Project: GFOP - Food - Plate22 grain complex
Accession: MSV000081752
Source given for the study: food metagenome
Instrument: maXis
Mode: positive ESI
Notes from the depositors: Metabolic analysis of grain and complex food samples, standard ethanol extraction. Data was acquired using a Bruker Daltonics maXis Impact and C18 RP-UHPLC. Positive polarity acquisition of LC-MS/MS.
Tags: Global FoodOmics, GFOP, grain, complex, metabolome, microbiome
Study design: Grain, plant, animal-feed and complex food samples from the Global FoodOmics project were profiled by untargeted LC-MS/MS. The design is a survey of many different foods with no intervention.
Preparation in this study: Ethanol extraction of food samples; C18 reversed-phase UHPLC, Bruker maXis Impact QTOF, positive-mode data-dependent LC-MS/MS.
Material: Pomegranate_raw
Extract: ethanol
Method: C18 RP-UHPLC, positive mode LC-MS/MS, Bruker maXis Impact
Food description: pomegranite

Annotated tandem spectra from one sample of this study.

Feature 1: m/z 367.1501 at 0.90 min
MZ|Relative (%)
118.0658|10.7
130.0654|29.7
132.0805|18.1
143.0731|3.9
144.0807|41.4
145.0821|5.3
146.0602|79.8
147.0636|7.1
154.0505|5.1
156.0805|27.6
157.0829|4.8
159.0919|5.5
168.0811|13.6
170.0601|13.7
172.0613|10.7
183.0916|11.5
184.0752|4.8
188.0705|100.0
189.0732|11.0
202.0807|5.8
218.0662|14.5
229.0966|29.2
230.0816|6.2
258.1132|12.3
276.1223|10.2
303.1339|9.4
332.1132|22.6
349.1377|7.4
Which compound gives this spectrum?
[M+H]+, C17H22N2O7, NC(Cc1cn(C2OC(CO)C(O)C(O)C2O)c2ccccc12)C(=O)O, 1-beta-D-Glucopyranosyl-L-tryptophan [level 2]. Compound class: Nucleoside and nucleotide analogues.
Peaks: m/z 118.0658 C8H8N+; m/z 130.0654 C9H8N+ indolylmethyl (quinolinium); m/z 132.0805 C9H10N+; m/z 144.0807 C10H10N+; m/z 146.0602 C9H8NO+; m/z 154.0505 C7H8NO3+; m/z 156.0805 C11H10N+; m/z 159.0919 C10H11N2+ tryptophan immonium; m/z 168.0811 C12H10N+; m/z 170.0601 C11H8NO+; m/z 172.0613 C7H10NO4+; m/z 183.0916 C12H11N2+; m/z 184.0752 C12H10NO+; m/z 188.0705 C11H10NO2+; m/z 218.0662 C8H12NO6+; m/z 229.0966 C13H13N2O2+; m/z 230.0816 C13H12NO3+; m/z 258.1132 C15H16NO3+; m/z 276.1223 C15H18NO4+ (C2H5NO3 lost); m/z 303.1339 C16H19N2O4+ (CH2O2 + H2O lost); m/z 332.1132 C17H18NO6+ (H2O + NH3 lost)

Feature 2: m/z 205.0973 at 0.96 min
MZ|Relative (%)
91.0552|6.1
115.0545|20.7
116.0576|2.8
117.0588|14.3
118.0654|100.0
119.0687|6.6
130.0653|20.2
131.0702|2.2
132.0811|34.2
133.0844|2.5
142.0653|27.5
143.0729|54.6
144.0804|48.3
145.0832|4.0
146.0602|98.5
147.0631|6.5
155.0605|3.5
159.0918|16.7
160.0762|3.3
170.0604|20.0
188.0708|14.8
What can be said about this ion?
Tryptophan, C11H12N2O2, [M+H]+, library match (level 2). SMILES NC(Cc1c[nH]c2ccccc12)C(=O)O. Class: Organoheterocyclic compounds / Indoles and derivatives.
Peaks: m/z 91.0552 C7H7+; m/z 115.0545 C9H7+ (C2H6N2O2 lost); m/z 118.0654 C8H8N+ (*c1c[nH]c2ccccc12); m/z 130.0653 C9H8N+ indolylmethyl (quinolinium); m/z 132.0811 C9H10N+ (*Cc1c[nH]c2ccccc12); m/z 142.0653 C10H8N+ (CH5NO2 lost); m/z 143.0729 C10H9N+•; m/z 144.0804 C10H10N+ (CH3NO2 lost); m/z 146.0602 C9H8NO+ (C2H5NO lost); m/z 159.0918 C10H11N2+ tryptophan immonium; m/z 170.0604 C11H8NO+ (H2O + NH3 lost); m/z 188.0708 C11H10NO2+ (NH3 lost)

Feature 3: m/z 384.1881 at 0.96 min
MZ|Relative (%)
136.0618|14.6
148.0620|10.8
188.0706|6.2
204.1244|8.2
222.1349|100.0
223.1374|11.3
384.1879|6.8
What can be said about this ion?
Likely formula C16H25N5O6 ([M+H]+, ion C16H26N5O6+).
Structure candidates for C16H25N5O6 [M+H]+, most likely first: Dihydrozeatin O-Glucoside, CC(CCNc1ncnc2[nH]cnc12)COC1OC(CO)C(O)C(O)C1O (22%); Dihydrozeatin-9-glucoside, CC(CO)CCNc1ncnc2c1ncn2C1OC(CO)C(O)C(O)C1O (20%); dihydrozeatin-7-N-glucose, CC(CO)CCNc1ncnc2ncn(C3OC(CO)C(O)C(O)C3O)c12 (19%); none of these (39%)
Peaks: m/z 136.0618 C5H6N5+; m/z 148.0620 C6H6N5+; m/z 188.0706 C11H10NO2+; m/z 204.1244 C10H14N5+; m/z 222.1349 C10H16N5O+; m/z 384.1879 C16H26N5O6+ (precursor)

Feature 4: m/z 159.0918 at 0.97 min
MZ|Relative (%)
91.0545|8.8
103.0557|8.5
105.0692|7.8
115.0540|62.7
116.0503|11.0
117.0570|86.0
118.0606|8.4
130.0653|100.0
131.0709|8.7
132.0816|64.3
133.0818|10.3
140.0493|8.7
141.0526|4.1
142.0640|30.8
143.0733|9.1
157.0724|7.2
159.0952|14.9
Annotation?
Likely formula C10H10N2 ([M+H]+, ion C10H11N2+). Class: Indoles and derivatives.
Structure candidates for C10H10N2 [M+H]+, most likely first: 1,2,3,4-tetrahydropyrrolo[2,3-b]indole, c1ccc2c3c([nH]c2c1)NCC3 (39%); 3-(aziridin-2-yl)-1H-indole, c1ccc2c(C3CN3)c[nH]c2c1 (10%); 2-(1H-indol-3-yl)ethanimine, N=CCc1c[nH]c2ccccc12 (6%); none of these (45%)
Peaks: m/z 91.0545 C7H7+ (C3H4N2 lost); m/z 105.0692 C8H9+ (C2H2N2 lost); m/z 115.0540 C9H7+ (CH4N2 lost); m/z 116.0503 C8H6N+ (C2H5N lost); m/z 117.0570 C8H7N+•; m/z 130.0653 C9H8N+ (CH3N lost); m/z 132.0816 C9H10N+ (HCN lost)

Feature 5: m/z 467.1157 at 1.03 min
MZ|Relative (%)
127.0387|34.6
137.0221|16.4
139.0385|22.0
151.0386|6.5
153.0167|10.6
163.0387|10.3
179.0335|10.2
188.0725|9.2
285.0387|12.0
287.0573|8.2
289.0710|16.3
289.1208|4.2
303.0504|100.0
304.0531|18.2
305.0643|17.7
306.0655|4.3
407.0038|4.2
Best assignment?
The ion is C21H23O12+.
Peaks: m/z 127.0387 C6H7O3+; m/z 139.0385 C7H7O3+; m/z 151.0386 C8H7O3+; m/z 163.0387 C9H7O3+; m/z 179.0335 C9H7O4+; m/z 285.0387 C15H9O6+; m/z 289.0710 C15H13O6+; m/z 303.0504 C15H11O7+

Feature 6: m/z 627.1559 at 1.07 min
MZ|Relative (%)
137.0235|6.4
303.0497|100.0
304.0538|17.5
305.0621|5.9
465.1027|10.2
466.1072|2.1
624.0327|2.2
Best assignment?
The ion is C27H31O17+. Class: Flavonoids.
Structure candidates, most likely first: Delphinidin 3,5-diglucoside, OCC1OC(Oc2cc3c(OC4OC(CO)C(O)C(O)C4O)cc(O)cc3[o+]c2-c2cc(O)c(O)c(O)c2)C(O)C(O)C1O as [M]+ (12%); q-Gal-glu, O=c1c(OC2OC(CO)C(O)C(O)C2O)c(-c2ccc(O)c(O)c2)oc2cc(OC3OC(CO)C(O)C(O)C3O)cc(O)c12 as [M+H]+ (4%); none of these (84%)
Peaks: m/z 137.0235 C7H5O3+; m/z 303.0497 C15H11O7+; m/z 465.1027 C21H21O12+

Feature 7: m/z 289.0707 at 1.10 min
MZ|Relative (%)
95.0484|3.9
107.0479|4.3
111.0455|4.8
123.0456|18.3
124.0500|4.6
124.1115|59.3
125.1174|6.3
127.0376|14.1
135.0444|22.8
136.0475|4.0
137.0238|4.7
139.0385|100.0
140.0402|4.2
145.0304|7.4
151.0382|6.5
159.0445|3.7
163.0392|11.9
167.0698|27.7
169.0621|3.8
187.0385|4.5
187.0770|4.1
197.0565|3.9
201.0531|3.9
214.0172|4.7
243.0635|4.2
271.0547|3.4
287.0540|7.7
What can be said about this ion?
The ion is C15H13O6+.
Structure candidates, most likely first: Epigallocatechin, Oc1cc(O)c2c(c1)OC(c1cc(O)c(O)c(O)c1)C(O)C2 as [M+H-H2O]+ (30%); O=C1c2ccc(O)cc2OCC1c1cc(O)c(O)c(O)c1 as [M+H]+ (11%); Oc1ccc2c(c1)OC1c3c(O)cc(O)cc3OC2C1O as [M+H]+ (5%); O=C1c2ccc(O)cc2OCC1c1cc(O)c(O)cc1O as [M+H]+ (4%); none of these (50%)
Peaks: m/z 135.0444 C8H7O2+; m/z 137.0238 C7H5O3+; m/z 139.0385 C7H7O3+; m/z 151.0382 C8H7O3+; m/z 163.0392 C9H7O3+; m/z 187.0385 C11H7O3+

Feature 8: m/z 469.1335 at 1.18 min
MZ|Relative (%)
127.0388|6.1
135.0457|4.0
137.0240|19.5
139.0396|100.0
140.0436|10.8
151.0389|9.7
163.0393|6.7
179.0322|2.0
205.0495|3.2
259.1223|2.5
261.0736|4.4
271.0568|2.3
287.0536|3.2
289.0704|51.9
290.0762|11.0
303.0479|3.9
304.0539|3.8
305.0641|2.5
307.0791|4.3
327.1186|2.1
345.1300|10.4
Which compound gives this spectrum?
Likely formula C21H24O12 ([M+H]+, ion C21H25O12+).
Structure candidates for C21H24O12 [M+H]+, most likely first: OCC1OC(OC2(O)Cc3c(O)cc(O)cc3OC2c2ccc(O)c(O)c2)C(O)C(O)C1O (6%); OCC1OC(OC2(c3ccc(O)c(O)c3)Oc3cc(O)cc(O)c3CC2O)C(O)C(O)C1O (5%); none of these (89%)
Peaks: m/z 127.0388 C6H7O3+; m/z 137.0240 C7H5O3+; m/z 139.0396 C7H7O3+; m/z 151.0389 C8H7O3+; m/z 163.0393 C9H7O3+; m/z 289.0704 C15H13O6+

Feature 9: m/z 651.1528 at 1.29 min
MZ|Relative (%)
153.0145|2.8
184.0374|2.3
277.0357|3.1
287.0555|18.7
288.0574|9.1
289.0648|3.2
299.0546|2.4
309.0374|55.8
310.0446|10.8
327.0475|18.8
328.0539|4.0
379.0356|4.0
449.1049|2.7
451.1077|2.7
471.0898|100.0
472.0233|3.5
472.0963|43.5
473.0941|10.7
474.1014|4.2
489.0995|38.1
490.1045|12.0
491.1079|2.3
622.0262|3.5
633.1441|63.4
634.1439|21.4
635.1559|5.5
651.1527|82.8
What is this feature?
Likely formula C27H32O17 ([M+Na]+, ion C27H32NaO17+).
Peaks: m/z 287.0555 C15H11O6+; m/z 309.0374 C15H10NaO6+; m/z 310.0446 C15H11NaO6+•; m/z 327.0475 C15H12NaO7+; m/z 471.0898 C21H20NaO11+; m/z 472.0963 C21H21NaO11+•; m/z 489.0995 C21H22NaO12+; m/z 633.1441 C27H30NaO16+ (H2O lost); m/z 651.1527 C27H32NaO17+ (precursor)

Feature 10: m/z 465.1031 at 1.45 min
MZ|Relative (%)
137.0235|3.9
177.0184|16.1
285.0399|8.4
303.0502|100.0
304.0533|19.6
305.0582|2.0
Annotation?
The ion is C21H21O12+.
Peaks: m/z 177.0184 C9H5O4+; m/z 285.0399 C15H9O6+; m/z 303.0502 C15H11O7+

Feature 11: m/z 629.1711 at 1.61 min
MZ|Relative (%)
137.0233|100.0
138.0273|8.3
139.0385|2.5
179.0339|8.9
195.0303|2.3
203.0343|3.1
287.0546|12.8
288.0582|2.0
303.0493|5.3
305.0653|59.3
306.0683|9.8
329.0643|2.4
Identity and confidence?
The ion is C27H33O17+. Class: Flavonoids.
Peaks: m/z 137.0233 C7H5O3+; m/z 179.0339 C9H7O4+; m/z 287.0546 C15H11O6+; m/z 303.0493 C15H11O7+; m/z 305.0653 C15H13O7+

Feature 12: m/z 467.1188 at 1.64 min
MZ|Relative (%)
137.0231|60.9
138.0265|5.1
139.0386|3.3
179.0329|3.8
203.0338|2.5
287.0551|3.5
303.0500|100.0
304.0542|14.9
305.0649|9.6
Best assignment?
The ion is C21H23O12+.
Peaks: m/z 137.0231 C7H5O3+; m/z 303.0500 C15H11O7+; m/z 305.0649 C15H13O7+

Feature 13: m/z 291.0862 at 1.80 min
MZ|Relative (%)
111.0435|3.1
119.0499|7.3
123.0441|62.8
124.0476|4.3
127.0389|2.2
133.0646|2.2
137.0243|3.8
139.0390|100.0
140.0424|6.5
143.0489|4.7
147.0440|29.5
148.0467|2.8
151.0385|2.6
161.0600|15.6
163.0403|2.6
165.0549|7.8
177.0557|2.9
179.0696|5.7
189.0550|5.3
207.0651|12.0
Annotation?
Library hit: epicatechin; C15H14O6; [M+H]+; Oc1cc(O)c2c(c1)OC(c1ccc(O)c(O)c1)C(O)C2. The spectrum does not separate it from 3`,4,4`,5,7-Pentahydroxyflavan (Oc1cc(O)c2c(c1)OC(c1ccc(O)c(O)c1)CC2O). (Phenylpropanoids and polyketides > Flavonoids).
Peaks: m/z 111.0435 C6H7O2+; m/z 119.0499 C8H7O+; m/z 123.0441 C7H7O2+; m/z 127.0389 C6H7O3+; m/z 133.0646 C9H9O+; m/z 137.0243 C7H5O3+; m/z 139.0390 C7H7O3+; m/z 143.0489 C10H7O+; m/z 147.0440 C9H7O2+; m/z 151.0385 C8H7O3+; m/z 161.0600 C10H9O2+; m/z 165.0549 C9H9O3+; m/z 177.0557 C10H9O3+; m/z 179.0696 C10H11O3+; m/z 189.0550 C11H9O3+; m/z 207.0651 C11H11O4+ (C4H4O2 lost)

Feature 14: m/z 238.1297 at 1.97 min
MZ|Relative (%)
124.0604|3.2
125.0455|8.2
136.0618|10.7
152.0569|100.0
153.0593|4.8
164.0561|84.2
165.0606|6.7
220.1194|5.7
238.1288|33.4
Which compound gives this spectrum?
Likely formula C10H15N5O2 ([M+H]+, ion C10H16N5O2+). Class: Imidazopyrimidines.
Peaks: m/z 125.0455 C4H5N4O+; m/z 136.0618 C5H6N5+; m/z 152.0569 C5H6N5O+ (C5H10O lost); m/z 164.0561 C6H6N5O+ (C4H10O lost); m/z 220.1194 C10H14N5O+ (H2O lost); m/z 238.1288 C10H16N5O2+ (precursor)

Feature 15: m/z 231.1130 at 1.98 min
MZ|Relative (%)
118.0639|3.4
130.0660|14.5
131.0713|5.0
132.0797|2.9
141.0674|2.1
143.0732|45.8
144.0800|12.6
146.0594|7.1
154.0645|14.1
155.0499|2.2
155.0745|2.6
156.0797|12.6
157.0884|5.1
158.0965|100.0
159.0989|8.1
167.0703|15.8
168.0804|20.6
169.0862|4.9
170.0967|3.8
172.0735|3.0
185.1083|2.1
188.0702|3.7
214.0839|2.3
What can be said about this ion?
Putatively Tetrahydroharman-3-carboxylic acid (C13H14N2O2, [M+H]+): C(=O)(O)C1Cc2c([nH]c3ccccc23)C(C)N1. Compound class: Alkaloids and derivatives / Harmala alkaloids.
Peaks: m/z 130.0660 C9H8N+ indolylmethyl (quinolinium); m/z 143.0732 C10H9N+•; m/z 144.0800 C10H10N+ (C3H5NO2 lost); m/z 146.0594 C9H8NO+ (C4H7NO lost); m/z 154.0645 C11H8N+ (C2H7NO2 lost); m/z 158.0965 C11H12N+ (C2H3NO2 lost); m/z 168.0804 C12H10N+ (CH5NO2 lost); m/z 170.0967 C12H12N+ (CH3NO2 lost); m/z 188.0702 C11H10NO2+ (C2H5N lost)

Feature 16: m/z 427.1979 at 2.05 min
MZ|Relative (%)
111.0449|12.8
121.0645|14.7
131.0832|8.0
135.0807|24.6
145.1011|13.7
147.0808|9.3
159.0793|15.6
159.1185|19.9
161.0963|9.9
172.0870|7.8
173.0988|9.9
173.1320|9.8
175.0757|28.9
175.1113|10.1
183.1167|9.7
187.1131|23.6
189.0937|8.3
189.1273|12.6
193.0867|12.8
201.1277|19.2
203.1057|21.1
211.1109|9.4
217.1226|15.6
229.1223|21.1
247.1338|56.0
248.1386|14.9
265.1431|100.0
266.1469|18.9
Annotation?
Likely formula C21H30O9 ([M+H]+, ion C21H31O9+).
Peaks: m/z 111.0449 C6H7O2+; m/z 121.0645 C8H9O+; m/z 135.0807 C9H11O+; m/z 145.1011 C11H13+; m/z 147.0808 C10H11O+; m/z 161.0963 C11H13O+; m/z 173.1320 C13H17+; m/z 175.0757 C11H11O2+; m/z 175.1113 C12H15O+; m/z 183.1167 C14H15+; m/z 189.1273 C13H17O+; m/z 193.0867 C11H13O3+; m/z 201.1277 C14H17O+; m/z 217.1226 C14H17O2+; m/z 229.1223 C15H17O2+; m/z 247.1338 C15H19O3+; m/z 265.1431 C15H21O4+

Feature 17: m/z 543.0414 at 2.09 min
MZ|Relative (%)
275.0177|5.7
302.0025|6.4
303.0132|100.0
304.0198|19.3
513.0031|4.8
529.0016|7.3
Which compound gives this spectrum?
No annotation.

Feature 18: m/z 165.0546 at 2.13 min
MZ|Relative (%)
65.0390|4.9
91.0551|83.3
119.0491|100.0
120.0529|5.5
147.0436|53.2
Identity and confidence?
The ion is C9H9O3+. Class: Cinnamic acids and derivatives.
Peaks: m/z 65.0390 C5H5+; m/z 91.0551 C7H7+ (C2H2O3 lost); m/z 119.0491 C8H7O+ (CH2O2 lost); m/z 147.0436 C9H7O2+ (H2O lost)

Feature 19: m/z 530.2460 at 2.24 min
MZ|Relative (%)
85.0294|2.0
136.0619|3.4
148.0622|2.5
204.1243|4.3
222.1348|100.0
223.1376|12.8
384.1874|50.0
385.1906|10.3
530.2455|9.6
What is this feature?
Likely formula C22H35N5O10 ([M+H]+, ion C22H36N5O10+). Class: Fatty Acyls.
Structure candidates for C22H35N5O10 [M+H]+, most likely first: CC(CCNc1ncnc2[nH]cnc12)COC1OC(COC2OC(C)C(O)C(O)C2O)C(O)C(O)C1O (in silico) (10%); none of these (90%)
Peaks: m/z 204.1243 C10H14N5+; m/z 222.1348 C10H16N5O+; m/z 530.2455 C22H36N5O10+ (precursor)

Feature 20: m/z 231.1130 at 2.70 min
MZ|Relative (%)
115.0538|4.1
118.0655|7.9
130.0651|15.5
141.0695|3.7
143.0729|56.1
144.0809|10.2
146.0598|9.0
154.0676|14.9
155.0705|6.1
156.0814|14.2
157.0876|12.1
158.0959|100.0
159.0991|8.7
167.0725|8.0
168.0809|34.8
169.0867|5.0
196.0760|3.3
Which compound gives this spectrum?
[M+H]+, C13H14N2O2, c12c([nH]c3ccccc13)C(C)NC(C(=O)O)C2, Tetrahydroharman-3-carboxylic acid [level 2]. Belongs to Alkaloids and derivatives / Harmala alkaloids.
Peaks: m/z 115.0538 C9H7+; m/z 118.0655 C8H8N+; m/z 130.0651 C9H8N+ indolylmethyl (quinolinium); m/z 141.0695 C11H9+ (C2H6N2O2 lost); m/z 143.0729 C10H9N+•; m/z 144.0809 C10H10N+ (C3H5NO2 lost); m/z 146.0598 C9H8NO+ (C4H7NO lost); m/z 156.0814 C11H10N+ (C2H5NO2 lost); m/z 158.0959 C11H12N+ (C2H3NO2 lost); m/z 168.0809 C12H10N+ (CH5NO2 lost)

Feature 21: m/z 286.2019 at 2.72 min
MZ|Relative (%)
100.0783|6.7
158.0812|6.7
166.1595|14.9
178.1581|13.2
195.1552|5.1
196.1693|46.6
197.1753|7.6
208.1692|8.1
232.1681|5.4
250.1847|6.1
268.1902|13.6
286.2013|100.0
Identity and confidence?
The ion is C15H28NO4+.
Peaks: m/z 158.0812 C7H12NO3+; m/z 166.1595 C11H20N+; m/z 196.1693 C12H22NO+ (C3H6O3 lost); m/z 208.1692 C13H22NO+ (C2H6O3 lost); m/z 268.1902 C15H26NO3+ (H2O lost); m/z 286.2013 C15H28NO4+ (precursor)

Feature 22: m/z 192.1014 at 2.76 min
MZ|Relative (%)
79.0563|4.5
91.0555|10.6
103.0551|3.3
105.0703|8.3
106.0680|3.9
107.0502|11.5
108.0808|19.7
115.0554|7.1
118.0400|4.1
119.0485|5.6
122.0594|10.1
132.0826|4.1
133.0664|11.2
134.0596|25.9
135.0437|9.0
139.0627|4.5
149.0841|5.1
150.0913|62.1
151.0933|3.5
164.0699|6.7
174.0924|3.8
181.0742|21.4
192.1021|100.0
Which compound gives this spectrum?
The ion is C11H14NO2+. Class: Pyridines and derivatives.
Peaks: m/z 103.0551 C8H7+ (C3H7NO2 lost); m/z 105.0703 C8H9+ (C3H5NO2 lost); m/z 107.0502 C7H7O+ (C4H7NO lost); m/z 108.0808 C7H10N+ (C4H4O2 lost); m/z 119.0485 C8H7O+ (C3H7NO lost); m/z 122.0594 C7H8NO+ (C4H6O lost); m/z 134.0596 C8H8NO+ (C3H6O lost); m/z 135.0437 C8H7O2+ (C3H7N lost); m/z 150.0913 C9H12NO+ (C2H2O lost); m/z 164.0699 C9H10NO2+ (C2H4 lost); m/z 174.0924 C11H12NO+ (H2O lost); m/z 192.1021 C11H14NO2+ (precursor)
